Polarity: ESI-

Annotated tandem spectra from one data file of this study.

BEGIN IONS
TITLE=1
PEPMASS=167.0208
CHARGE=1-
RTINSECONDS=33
96.0211 4 C3H2N3O- (loss of C2HNO2)
124.0152 28 C4H2N3O2- (loss of HNCO)
167.0210 100 C5H3N4O3- precursor
END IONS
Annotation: C5H4N4O3, seen as [M-H]-; assigned to Uric acid, O=c1[nH]c(=O)c2[nH]c(O)nc2[nH]1. Class: Imidazopyrimidines. Estimated probability 0.96.
Ranked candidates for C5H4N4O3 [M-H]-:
- Uric acid, O=c1[nH]c(=O)c2[nH]c(O)nc2[nH]1 0.96
- something else 0.04

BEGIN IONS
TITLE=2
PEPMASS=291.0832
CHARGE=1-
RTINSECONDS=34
88.0410 11 C3H6NO2-
126.9049 3
157.0982 12 C7H13N2O2-
159.1139 43 C7H15N2O2-
185.0930 5 C8H13N2O3-
187.0722 6 C7H11N2O4-
189.0878 3 C7H13N2O4-
201.0881 18 C8H13N2O4- (loss of C2H2O4)
203.1037 9 C8H15N2O4- (loss of C2O4)
215.0671 6 C8H11N2O5- (loss of C2H4O3)
229.0829 3 C9H13N2O5- (loss of CH2O3)
247.0935 12 C9H15N2O6- (loss of CO2)
273.0728 42 C10H13N2O7- (loss of H2O)
291.0833 100 C10H15N2O8- precursor
END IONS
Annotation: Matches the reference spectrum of EDTA. Formula C10H16N2O8, ion [M-H]-, structure O=C(O)CN(CCN(CC(=O)O)CC(=O)O)CC(=O)O. Class: Organic acids and derivatives > Carboxylic acids and derivatives.

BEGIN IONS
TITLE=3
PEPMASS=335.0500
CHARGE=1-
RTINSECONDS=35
167.0213 100 C5H3N4O3-
315.0423 3
END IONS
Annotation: Composition C10H7N8O6-; not identified further. Estimated probability 0.92.

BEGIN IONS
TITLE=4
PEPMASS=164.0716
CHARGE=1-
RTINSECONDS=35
91.0558 3
121.9994 6
147.0450 100 C9H7O2- (loss of NH3)
164.0715 89 C9H10NO2- precursor
END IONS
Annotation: C9H10NO2-; most likely C9H11NO2 as [M-H]-. No structure assigned. Estimated probability 0.98.
Ranked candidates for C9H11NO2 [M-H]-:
- Phenylalanine, NC(Cc1ccccc1)C(=O)O 0.36
- something else 0.64

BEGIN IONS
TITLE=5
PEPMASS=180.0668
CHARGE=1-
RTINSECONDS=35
93.0355 11
106.0430 2
119.0504 18 C8H7O- (loss of CH3NO2)
136.0769 2 C8H10NO- (loss of CO2)
163.0404 48 C9H7O3- (loss of NH3)
180.0670 100 C9H10NO3- precursor
END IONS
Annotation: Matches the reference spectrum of Tyrosine. Formula C9H11NO3, ion [M-H]-, structure NC(Cc1ccc(O)cc1)C(=O)O. Compound class: Carboxylic acids and derivatives.

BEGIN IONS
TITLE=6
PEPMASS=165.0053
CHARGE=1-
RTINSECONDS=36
121.9996 100 C4N3O2- (loss of HNCO)
123.0072 6
147.0452 7
148.0484 27
165.0053 73 C5HN4O3- precursor
END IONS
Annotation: C5HN4O3-; most likely C5H2N4O3 as [M-H]-. No structure assigned. Estimated probability 0.97.
Ranked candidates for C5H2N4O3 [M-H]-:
- 2,6-dihydroxy-7,9-dihydro-8H-purin-8-one, O=C1N=c2nc(O)nc(O)c2=N1 0.48
- 7aH-pyrazolo[4,3-d]pyrimidine-3,5,7-trione, O=C1N=C2C(=O)N=NC2C(=O)N1 0.04
- something else 0.48

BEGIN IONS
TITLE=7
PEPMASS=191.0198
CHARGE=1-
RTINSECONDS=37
85.0302 15 C4H5O2-
87.0095 23 C3H3O3-
111.0090 100 C5H3O3- (loss of CH4O4)
129.0196 10 C5H5O4- (loss of CH2O3)
173.0092 4 C6H5O6- (loss of H2O)
191.0201 30 C6H7O7- precursor
END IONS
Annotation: [M-H]- of Citric acid (C6H8O7); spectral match. O=C(O)CC(O)(CC(=O)O)C(=O)O

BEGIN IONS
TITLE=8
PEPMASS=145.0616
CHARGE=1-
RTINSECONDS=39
83.0508 12
84.0460 15 C4H6NO- (loss of CH3NO2)
87.0094 20 C3H3O3- (loss of C2H6N2)
101.0249 6 C4H5O3- (loss of CH4N2)
101.0727 11 C4H9N2O- (loss of CO2)
102.0314 26
102.0566 11 C4H8NO2- (loss of HNCO)
109.0408 21 C5H5N2O- (loss of 2 H2O)
118.0299 11
125.0354 13
127.0399 11
127.0513 77 C5H7N2O2- (loss of H2O)
128.0352 43 C5H6NO3- (loss of NH3)
145.0618 100 C5H9N2O3- precursor
END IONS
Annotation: C5H10N2O3, seen as [M-H]-; assigned to Glutamine, NC(=O)CCC(N)C(=O)O. Class: Carboxylic acids and derivatives. Estimated probability 0.91.
Ranked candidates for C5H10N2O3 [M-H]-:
- Glutamine, NC(=O)CCC(N)C(=O)O 0.91
- something else 0.09

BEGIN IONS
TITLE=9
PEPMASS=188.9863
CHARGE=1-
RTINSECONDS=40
79.9579 7
109.0297 80 C6H5O2- (loss of SO3)
188.9867 100 C6H5O5S- precursor
END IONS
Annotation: C6H5O5S-; most likely C6H6O5S as [M-H]-. No structure assigned. Estimated probability 1.00.
Ranked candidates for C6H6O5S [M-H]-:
- Pyrocatechol sulfate, O=S(=O)(O)Oc1ccccc1O 0.14
- resorcinol sulfate, O=S(=O)(O)Oc1cccc(O)c1 0.08
- Quinol sulfate, O=S(=O)(O)Oc1ccc(O)cc1 0.04
- something else 0.74

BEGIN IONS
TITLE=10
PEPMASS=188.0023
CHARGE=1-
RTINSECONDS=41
79.9579 34
108.0460 26 C6H6NO- (loss of SO3)
109.0297 100 C6H5O2- (loss of HNO2S)
116.0719 4
188.0027 56 C6H6NO4S- precursor
END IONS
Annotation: C6H6NO4S-; most likely C6H7NO4S as [M-H]-. No structure assigned. Estimated probability 0.94.
Ranked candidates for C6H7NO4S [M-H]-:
- 2-aminophenol-4-sulfonic acid, Nc1cc(S(=O)(=O)O)ccc1O 0.28
- 5-hydroxy-6-iminocyclohexa-1,3-diene-1-sulfonic acid, N=C1C(S(=O)(=O)O)=CC=CC1O 0.11
- 5-amino-2-hydroxybenzenesulfonic acid, Nc1ccc(O)c(S(=O)(=O)O)c1 0.05
- something else 0.56

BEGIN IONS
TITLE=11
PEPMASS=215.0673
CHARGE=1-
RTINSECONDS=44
88.0411 1 C3H6NO2-
94.9259 1
100.0413 5 C4H6NO2-
111.0563 1 C5H7N2O-
127.0875 2 C6H11N2O- (loss of C2O4)
129.0670 10 C5H9N2O2- (loss of C3H2O3)
135.0563 1 C7H7N2O- (loss of CH4O4)
143.0825 2 C6H11N2O2- (loss of C2O3)
153.0669 1 C7H9N2O2- (loss of CH2O3)
155.0461 4 C6H7N2O3- (loss of C2H4O2)
169.0615 2 C7H9N2O3- (loss of CH2O2)
171.0775 12 C7H11N2O3- (loss of CO2)
197.0567 12 C8H9N2O4- (loss of H2O)
215.0674 100 C8H11N2O5- precursor
END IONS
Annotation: Composition C8H11N2O5-; not identified further. Another ion of the same compound would help confirm this. Estimated probability 0.95.

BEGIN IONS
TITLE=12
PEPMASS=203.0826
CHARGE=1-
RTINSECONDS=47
116.0505 36 C8H6N- (loss of C3H5NO2)
117.0539 1
141.0670 1
142.0661 9 C10H8N- (loss of CH3NO2)
145.0619 2
159.0927 18 C10H11N2- (loss of CO2)
186.0560 4 C11H8NO2- (loss of NH3)
203.0826 100 C11H11N2O2- precursor
END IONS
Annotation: Composition C11H11N2O2-; not identified further. Class: Indoles and derivatives. Estimated probability 0.98.

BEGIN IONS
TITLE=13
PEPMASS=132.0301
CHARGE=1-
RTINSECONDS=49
88.0410 100 C3H6NO2- (loss of CO2)
96.9704 5
114.0196 6 C4H4NO3- (loss of H2O)
132.0302 52 C4H6NO4- precursor
END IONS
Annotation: C4H6NO4-; most likely C4H7NO4 as [M-H]-. No structure assigned. Estimated probability 0.96.
Ranked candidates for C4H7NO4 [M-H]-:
- Aspartic acid, NC(CC(=O)O)C(=O)O 0.14
- Iminodiacetic acid, O=C(O)CNCC(=O)O 0.04
- something else 0.82

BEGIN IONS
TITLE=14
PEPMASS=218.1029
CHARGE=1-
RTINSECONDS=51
88.0409 100 C3H6NO2-
132.0453 7 C8H6NO- (loss of CH10O4)
144.0452 3
146.0821 51 C6H12NO3- (loss of C3H4O2)
218.1031 72 C9H16NO5- precursor
END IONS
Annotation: C9H17NO5, seen as [M-H]-; assigned to pantothenic acid, CC(C)(CO)C(O)C(=O)NCCC(=O)O. Class: Organooxygen compounds. Estimated probability 0.96.
Ranked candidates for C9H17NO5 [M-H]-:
- pantothenic acid, CC(C)(CO)C(O)C(=O)NCCC(=O)O 0.96
- something else 0.04

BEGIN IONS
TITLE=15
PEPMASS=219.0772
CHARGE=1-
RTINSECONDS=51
88.0411 2 C3H6NO2-
88.8851 2
123.1339 2
126.0988 2
129.0191 2
132.0455 25 C8H6NO- (loss of C3H5NO2)
139.0399 4 C7H7O3- (loss of C4H4N2)
144.0453 17 C9H6NO- (loss of C2H5NO2)
148.9876 2
157.0770 4 C10H9N2- (loss of CH2O3)
158.0609 3 C10H8NO- (loss of CH3NO2)
175.0878 17 C10H11N2O- (loss of CO2)
201.0669 7 C11H9N2O2- (loss of H2O)
219.0774 100 C11H11N2O3- precursor
END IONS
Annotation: Composition C11H11N2O3-; not identified further. Class: Indoles and derivatives. Estimated probability 1.00.

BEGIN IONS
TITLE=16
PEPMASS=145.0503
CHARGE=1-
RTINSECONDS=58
81.0349 10 C5H5O- (loss of CH2O2 + H2O)
83.0506 90 C5H7O- (loss of CH2O3)
84.0217 4
84.0460 7
101.0612 100 C5H9O2- (loss of CO2)
102.0564 4
109.0406 7
127.0512 61
128.0352 24
128.1581 5
145.0505 74 C6H9O4- precursor
END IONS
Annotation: Composition C6H9O4-; not identified further. Class: Fatty Acyls. Estimated probability 1.00.

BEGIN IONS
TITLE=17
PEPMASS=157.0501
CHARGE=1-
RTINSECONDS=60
95.0510 17 C6H7O- (loss of CH2O3)
96.9703 17
97.0052 10
101.0454 9
113.0608 100 C6H9O2- (loss of CO2)
144.9355 9
157.0508 93 C7H9O4- precursor
END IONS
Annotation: C7H9O4-; most likely C7H10O4 as [M-H]-. No structure assigned. Estimated probability 0.94.

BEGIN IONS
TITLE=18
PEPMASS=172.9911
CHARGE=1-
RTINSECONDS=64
79.9577 7
93.0352 53 C6H5O- (loss of SO3)
172.9911 100 C6H5O4S- precursor
END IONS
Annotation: C6H6O4S, seen as [M-H]-; assigned to Phenylsulfate, O=S(=O)(O)Oc1ccccc1. Estimated probability 0.91.
Ranked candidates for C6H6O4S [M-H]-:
- Phenylsulfate, O=S(=O)(O)Oc1ccccc1 0.91
- something else 0.09

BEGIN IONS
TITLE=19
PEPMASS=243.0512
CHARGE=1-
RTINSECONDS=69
123.0453 23 C7H7O2-
155.0716 100 C8H11O3- (loss of C2O4)
199.0618 9 C9H11O5- (loss of CO2)
END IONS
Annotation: C10H11O7-; most likely C10H12O7 as [M-H]-. No structure assigned. Estimated probability 0.93.

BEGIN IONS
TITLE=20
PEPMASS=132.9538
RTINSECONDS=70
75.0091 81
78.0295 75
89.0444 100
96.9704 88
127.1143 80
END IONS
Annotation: No confident match or formula.

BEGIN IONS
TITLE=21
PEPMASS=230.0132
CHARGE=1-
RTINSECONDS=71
150.0562 98 C8H8NO2- (loss of SO3)
230.0132 100 C8H8NO5S- precursor
END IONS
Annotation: C8H8NO5S-; most likely C8H9NO5S as [M-H]-. No structure assigned. Estimated probability 0.97.
Ranked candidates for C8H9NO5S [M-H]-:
- Paracetamol sulfate, CC(=O)Nc1ccc(OS(=O)(=O)O)cc1 0.14
- Benzeneacetamide-4-O-sulphate, NC(=O)Cc1ccc(OS(=O)(=O)O)cc1 0.04
- something else 0.82

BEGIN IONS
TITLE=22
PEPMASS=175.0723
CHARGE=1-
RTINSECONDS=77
93.0353 9
131.0825 24 C5H11N2O2- (loss of CO2)
157.0617 100 C6H9N2O3- (loss of H2O)
175.0722 9 C6H11N2O4- precursor
END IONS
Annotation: C6H11N2O4-; most likely C6H12N2O4 as [M-H]-. No structure assigned. Class: Carboxylic acids and derivatives. Estimated probability 0.99.
Ranked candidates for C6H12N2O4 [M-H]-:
- Ethylenediaminediacetic acid, O=C(O)CNCCNCC(=O)O 0.48
- 2-amino-4-(carboxymethylamino)butanoic acid, NC(CCNCC(=O)O)C(=O)O (in silico) 0.06
- 2-[2-aminoethyl(carboxymethyl)amino]acetic acid, NCCN(CC(=O)O)CC(=O)O 0.05
- something else 0.41

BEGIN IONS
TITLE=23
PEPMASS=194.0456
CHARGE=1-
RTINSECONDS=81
93.0351 24 C6H5O-
100.0047 65 C3H2NO3- (loss of C6H6O)
150.0558 100 C8H8NO2- (loss of CO2)
174.0028 10
177.9613 11
194.0453 54 C9H8NO4- precursor
END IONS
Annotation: Composition C9H8NO4-; not identified further. Estimated probability 1.00.

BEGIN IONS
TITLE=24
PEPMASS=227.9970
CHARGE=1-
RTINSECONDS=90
79.9577 6
80.9656 4 HO3S-
83.9326 3
103.8961 3
120.8613 3
146.0249 4
148.0402 34 C8H6NO2- (loss of SO3)
227.9970 100 C8H6NO5S- precursor
END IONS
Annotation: C8H6NO5S-; most likely C8H7NO5S as [M-H]-. No structure assigned. Estimated probability 0.98.
Ranked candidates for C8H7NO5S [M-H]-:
- (2-oxo-1,3-dihydroindol-5-yl) hydrogen sulfate, O=C1Cc2cc(OS(=O)(=O)O)ccc2N1 0.24
- (5-hydroxy-1H-indol-6-yl) hydrogen sulfate, O=S(=O)(O)Oc1cc2[nH]ccc2cc1O 0.06
- 5,6-dihydroxyindole-1-sulfonic acid, O=S(=O)(O)n1ccc2cc(O)c(O)cc21 0.05
- something else 0.65

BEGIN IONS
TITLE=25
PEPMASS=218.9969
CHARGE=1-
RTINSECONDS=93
79.9579 20
124.0167 100 C6H4O3-•
139.0401 81 C7H7O3- (loss of SO3)
192.0902 4
END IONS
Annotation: C7H7O6S-; most likely C7H8O6S as [M-H]-. No structure assigned. Class: Organic sulfuric acids and derivatives. Estimated probability 1.00.
Ranked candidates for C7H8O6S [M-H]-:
- (4-hydroxy-2-methoxyphenyl) hydrogen sulfate, COc1cc(O)ccc1OS(=O)(=O)O 0.17
- COc1cc(OS(=O)(=O)O)ccc1O (in silico) 0.07
- 2-methylpyrogallol sulfate, COc1c(O)cccc1OS(=O)(=O)O 0.06
- something else 0.70

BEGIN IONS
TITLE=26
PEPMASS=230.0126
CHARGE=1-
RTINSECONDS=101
150.0558 90 C8H8NO2- (loss of SO3)
230.0125 100 C8H8NO5S- precursor
END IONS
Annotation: C8H9NO5S, seen as [M-H]-; assigned to Paracetamol sulfate, CC(=O)Nc1ccc(OS(=O)(=O)O)cc1. Estimated probability 0.96.
Ranked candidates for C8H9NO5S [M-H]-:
- Paracetamol sulfate, CC(=O)Nc1ccc(OS(=O)(=O)O)cc1 0.96
- something else 0.04

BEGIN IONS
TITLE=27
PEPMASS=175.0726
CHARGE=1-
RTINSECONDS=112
131.0827 23 C5H11N2O2- (loss of CO2)
157.0619 100 C6H9N2O3- (loss of H2O)
175.0724 10 C6H11N2O4- precursor
END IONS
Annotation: C6H11N2O4-; most likely C6H12N2O4 as [M-H]-. No structure assigned. Class: Carboxylic acids and derivatives. Estimated probability 1.00.
Ranked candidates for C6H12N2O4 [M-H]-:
- Ethylenediaminediacetic acid, O=C(O)CNCCNCC(=O)O 0.48
- 2-amino-4-(carboxymethylamino)butanoic acid, NC(CCNCC(=O)O)C(=O)O (in silico) 0.06
- 2-[2-aminoethyl(carboxymethyl)amino]acetic acid, NCCN(CC(=O)O)CC(=O)O 0.05
- something else 0.41

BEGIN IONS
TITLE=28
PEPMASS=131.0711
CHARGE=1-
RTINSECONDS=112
85.0666 78 C5H9O- (loss of CH2O2)
87.0459 10 C4H7O2- (loss of C2H4O)
88.0412 6
115.9211 6
119.8943 5
131.0715 100 C6H11O3- precursor
END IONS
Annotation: Composition C6H11O3-; not identified further. Estimated probability 1.00.

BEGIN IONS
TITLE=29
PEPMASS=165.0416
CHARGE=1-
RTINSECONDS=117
108.0206 3 C4H2N3O- (loss of C2H3NO)
121.0294 1
122.0359 2 C5H4N3O- (loss of HNCO)
126.0308 2 C4H4N3O2- (loss of C2HN)
140.0464 1
150.0181 2
165.0415 100 C6H5N4O2- precursor
END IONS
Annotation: C6H5N4O2-; most likely C6H6N4O2 as [M-H]-. No structure assigned. Estimated probability 1.00.
Ranked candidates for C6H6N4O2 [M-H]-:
- 7-methylxanthine, Cn1cnc2nc(O)nc(O)c21 0.22
- 3-Methylxanthine, Cn1c(=O)[nH]c(=O)c2[nH]cnc21 0.10
- 1-Methylxanthine, Cn1c(=O)[nH]c2nc[nH]c2c1=O 0.10
- 7-methyl-3,9-dihydropurine-2,8-dione, Cn1c(=O)[nH]c2[nH]c(=O)ncc21 0.05
- 3-methyl-7,9-dihydropurine-6,8-dione, Cn1cnc(=O)c2[nH]c(=O)[nH]c21 0.03
- something else 0.50

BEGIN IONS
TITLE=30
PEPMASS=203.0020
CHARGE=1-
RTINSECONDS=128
79.9577 9
80.9655 3 HO3S-
123.0451 50 C7H7O2- (loss of SO3)
141.0670 2
203.0018 100 C7H7O5S- precursor
END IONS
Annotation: C7H7O5S-; most likely C7H8O5S as [M-H]-. No structure assigned. Class: Organic sulfuric acids and derivatives. Estimated probability 1.00.
